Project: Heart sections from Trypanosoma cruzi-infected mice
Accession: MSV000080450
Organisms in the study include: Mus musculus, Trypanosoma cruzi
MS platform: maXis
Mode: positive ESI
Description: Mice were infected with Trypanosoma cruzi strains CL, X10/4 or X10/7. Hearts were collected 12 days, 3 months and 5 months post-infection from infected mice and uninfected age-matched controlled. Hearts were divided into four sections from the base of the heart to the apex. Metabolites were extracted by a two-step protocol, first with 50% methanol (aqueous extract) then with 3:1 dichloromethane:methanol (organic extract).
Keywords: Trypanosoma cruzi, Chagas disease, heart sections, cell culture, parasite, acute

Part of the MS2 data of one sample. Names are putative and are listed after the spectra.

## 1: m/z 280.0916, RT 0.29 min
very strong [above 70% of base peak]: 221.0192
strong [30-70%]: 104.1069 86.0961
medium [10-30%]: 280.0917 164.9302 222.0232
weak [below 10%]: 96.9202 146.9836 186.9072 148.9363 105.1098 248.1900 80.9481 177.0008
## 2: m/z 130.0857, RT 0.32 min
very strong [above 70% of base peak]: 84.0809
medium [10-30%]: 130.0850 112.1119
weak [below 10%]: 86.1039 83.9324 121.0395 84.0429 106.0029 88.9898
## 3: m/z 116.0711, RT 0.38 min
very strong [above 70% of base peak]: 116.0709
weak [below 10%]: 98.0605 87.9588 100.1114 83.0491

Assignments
1 (280.0916): Glycero-3-phosphocholine, C[N+](C)(C)CCOP(=O)([O-])OCC(O)CO; C8H20NO6P, [M+Na]+. No standard was run. Class: Glycerophospholipids.
Fragment ions: 86.0961 C5H12N+; 104.1069 C5H14NO+ choline; 221.0192 C5H11NaO6P+ (*CCOP(=O)([O-])OCC(O)CO); 280.0917 precursor
Chance of each structure for C8H20NO6P [M+Na]+: Glycero-3-phosphocholine, C[N+](C)(C)CCOP(=O)([O-])OCC(O)CO (0.94); none of these (0.06)
2 (130.0857): C6H12NO2+; most likely C6H11NO2 as [M+H]+. No structure assigned. Class: Carboxylic acids and derivatives.
Fragment ions: 84.0809 C5H10N+ (CH2O2 lost); 130.0850 precursor
Chance of each structure for C6H11NO2 [M+H]+: cycloleucine, NC1(C(=O)O)CCCC1 (0.30); none of these (0.70)
3 (116.0711): Ion formula C5H10NO2+; adduct and structure open. May be an in-source fragment.
Fragment ions: 98.0605 C5H8NO+ (H2O lost); 116.0709 precursor
